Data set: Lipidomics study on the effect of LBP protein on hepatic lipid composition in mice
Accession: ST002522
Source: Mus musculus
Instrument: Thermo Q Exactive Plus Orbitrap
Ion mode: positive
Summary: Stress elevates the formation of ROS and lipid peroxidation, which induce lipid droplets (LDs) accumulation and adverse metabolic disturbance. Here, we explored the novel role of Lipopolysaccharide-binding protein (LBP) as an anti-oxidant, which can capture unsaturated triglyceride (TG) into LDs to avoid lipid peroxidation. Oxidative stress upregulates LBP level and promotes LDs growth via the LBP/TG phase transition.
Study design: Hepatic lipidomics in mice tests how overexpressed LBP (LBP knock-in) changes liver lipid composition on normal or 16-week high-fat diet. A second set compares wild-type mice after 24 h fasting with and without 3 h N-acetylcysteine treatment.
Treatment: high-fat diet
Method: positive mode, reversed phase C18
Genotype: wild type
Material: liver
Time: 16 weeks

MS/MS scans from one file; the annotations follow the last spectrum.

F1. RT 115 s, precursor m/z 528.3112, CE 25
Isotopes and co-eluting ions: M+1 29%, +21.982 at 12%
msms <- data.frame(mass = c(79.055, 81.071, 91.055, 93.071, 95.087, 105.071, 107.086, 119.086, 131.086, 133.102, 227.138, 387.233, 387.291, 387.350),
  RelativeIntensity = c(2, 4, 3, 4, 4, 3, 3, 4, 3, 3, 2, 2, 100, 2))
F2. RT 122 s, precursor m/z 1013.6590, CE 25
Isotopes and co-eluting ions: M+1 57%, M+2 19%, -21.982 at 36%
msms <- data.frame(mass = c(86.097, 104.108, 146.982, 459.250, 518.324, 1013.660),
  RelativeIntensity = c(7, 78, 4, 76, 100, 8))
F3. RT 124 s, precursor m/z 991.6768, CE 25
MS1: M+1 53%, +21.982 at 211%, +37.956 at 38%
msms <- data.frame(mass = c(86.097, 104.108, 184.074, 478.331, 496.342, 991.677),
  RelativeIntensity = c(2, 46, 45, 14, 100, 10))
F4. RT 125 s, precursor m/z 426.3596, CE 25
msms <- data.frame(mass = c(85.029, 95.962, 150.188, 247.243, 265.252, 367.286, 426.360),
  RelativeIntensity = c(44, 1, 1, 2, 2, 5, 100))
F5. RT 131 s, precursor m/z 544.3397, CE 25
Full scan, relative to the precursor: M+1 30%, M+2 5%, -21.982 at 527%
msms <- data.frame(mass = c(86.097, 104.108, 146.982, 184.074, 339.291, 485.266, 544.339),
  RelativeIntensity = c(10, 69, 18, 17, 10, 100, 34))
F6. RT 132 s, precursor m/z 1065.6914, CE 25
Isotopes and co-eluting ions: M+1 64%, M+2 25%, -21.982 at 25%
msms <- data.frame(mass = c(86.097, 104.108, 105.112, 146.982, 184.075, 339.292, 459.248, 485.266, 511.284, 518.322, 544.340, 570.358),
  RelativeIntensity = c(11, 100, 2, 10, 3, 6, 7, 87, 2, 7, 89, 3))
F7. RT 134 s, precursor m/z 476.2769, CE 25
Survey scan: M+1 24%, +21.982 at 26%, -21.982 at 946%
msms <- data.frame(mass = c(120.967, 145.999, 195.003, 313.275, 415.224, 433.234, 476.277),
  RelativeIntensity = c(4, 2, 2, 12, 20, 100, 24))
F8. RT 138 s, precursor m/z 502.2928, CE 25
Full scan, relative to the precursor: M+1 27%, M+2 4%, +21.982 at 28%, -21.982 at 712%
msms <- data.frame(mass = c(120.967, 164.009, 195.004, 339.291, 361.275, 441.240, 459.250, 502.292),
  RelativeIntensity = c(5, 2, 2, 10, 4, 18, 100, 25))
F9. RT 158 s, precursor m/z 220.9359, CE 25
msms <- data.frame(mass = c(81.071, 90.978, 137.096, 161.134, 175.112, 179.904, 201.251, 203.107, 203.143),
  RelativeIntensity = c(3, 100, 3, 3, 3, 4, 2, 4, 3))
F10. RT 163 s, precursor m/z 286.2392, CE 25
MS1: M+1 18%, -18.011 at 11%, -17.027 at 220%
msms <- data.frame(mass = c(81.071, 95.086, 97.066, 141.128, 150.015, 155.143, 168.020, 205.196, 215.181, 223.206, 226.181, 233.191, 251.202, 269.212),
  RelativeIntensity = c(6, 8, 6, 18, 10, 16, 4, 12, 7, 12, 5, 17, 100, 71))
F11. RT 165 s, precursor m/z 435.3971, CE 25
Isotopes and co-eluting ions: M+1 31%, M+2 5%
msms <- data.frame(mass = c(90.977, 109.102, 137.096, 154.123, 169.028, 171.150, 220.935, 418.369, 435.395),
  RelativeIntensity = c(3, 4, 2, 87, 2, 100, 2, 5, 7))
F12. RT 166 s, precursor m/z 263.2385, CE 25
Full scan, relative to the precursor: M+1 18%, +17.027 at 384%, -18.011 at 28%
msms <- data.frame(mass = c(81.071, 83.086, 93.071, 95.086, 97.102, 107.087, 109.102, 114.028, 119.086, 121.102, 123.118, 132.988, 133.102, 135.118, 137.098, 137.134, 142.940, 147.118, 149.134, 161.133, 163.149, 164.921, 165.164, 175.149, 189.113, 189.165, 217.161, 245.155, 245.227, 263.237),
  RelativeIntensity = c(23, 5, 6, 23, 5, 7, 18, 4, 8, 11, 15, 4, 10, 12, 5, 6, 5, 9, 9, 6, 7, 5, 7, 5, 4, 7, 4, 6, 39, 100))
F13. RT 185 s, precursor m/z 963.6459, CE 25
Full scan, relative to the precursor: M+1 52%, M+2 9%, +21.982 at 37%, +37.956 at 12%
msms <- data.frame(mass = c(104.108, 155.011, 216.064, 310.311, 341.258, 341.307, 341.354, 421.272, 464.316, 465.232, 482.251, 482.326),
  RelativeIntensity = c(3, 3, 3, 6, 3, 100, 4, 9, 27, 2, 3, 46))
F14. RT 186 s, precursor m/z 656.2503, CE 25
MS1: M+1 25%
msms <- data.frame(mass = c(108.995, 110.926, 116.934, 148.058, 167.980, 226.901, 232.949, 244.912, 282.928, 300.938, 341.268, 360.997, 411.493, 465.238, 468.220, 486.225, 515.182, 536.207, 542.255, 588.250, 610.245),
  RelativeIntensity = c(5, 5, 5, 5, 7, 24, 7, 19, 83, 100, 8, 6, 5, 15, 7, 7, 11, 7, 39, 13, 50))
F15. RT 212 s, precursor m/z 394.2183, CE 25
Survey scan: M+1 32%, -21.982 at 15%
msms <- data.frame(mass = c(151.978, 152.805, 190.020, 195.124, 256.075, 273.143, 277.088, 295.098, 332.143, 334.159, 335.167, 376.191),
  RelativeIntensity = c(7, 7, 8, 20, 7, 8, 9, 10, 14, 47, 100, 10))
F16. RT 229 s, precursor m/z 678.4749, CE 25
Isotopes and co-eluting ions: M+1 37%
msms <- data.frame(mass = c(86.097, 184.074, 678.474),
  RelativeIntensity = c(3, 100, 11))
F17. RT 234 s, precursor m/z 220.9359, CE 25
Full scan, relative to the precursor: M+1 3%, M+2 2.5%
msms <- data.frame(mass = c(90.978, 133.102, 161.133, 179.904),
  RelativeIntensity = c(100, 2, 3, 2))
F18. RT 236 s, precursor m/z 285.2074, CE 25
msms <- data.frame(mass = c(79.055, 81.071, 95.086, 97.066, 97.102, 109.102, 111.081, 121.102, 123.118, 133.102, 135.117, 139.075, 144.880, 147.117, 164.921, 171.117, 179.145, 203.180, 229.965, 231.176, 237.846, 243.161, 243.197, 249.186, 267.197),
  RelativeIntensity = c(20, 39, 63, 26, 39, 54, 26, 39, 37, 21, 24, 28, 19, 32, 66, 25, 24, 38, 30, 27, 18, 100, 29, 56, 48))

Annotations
F1 (528.3112): Lipid: LPE 22:5 (C27H46NO7P, [M+H]+).
F2 (1013.6590): Composition C48H100N2NaO14P2+; not identified further. Class: Glycerophospholipids.
F3 (991.6768): Composition C48H101N2O14P2+; not identified further. Class: Glycerophospholipids.
F4 (426.3596): Composition C25H48NO4+; not identified further. Class: Fatty Acyls.
F5 (544.3397): Composition C26H52NNaO7P+; not identified further. Class: Glycerophospholipids.
F6 (1065.6914): Composition C52H104N2NaO14P2+; not identified further. Class: Glycerophospholipids.
F7 (476.2769): C21H44NO7P, seen as [M+Na]+: LPE 16:0. Class: lysophosphatidylethanolamine.
F8 (502.2928): [M+Na]+ of LPE 18:1, C23H46NO7P; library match, given at the level the spectrum supports. The chain is known only by its carbons and double bonds. Compound class: lysophosphatidylethanolamine.
F9 (220.9359): No annotation.
F10 (286.2392): C16H32NO3+; most likely C16H28O3 as [M+NH4]+. No structure assigned.
F11 (435.3971): Composition C27H51N2O2+; not identified further.
F12 (263.2385): Not annotated.
F13 (963.6459): Composition C46H97N2O14P2+; not identified further. Class: Glycerophospholipids.
F14 (656.2503): No confident match or formula.
F15 (394.2183): Not annotated.
F16 (678.4749): Composition C35H69NO9P+; not identified further. Class: Glycerophospholipids.
F17 (220.9359): No confident match or formula.
F18 (285.2074): Composition C16H29O4+; not identified further.
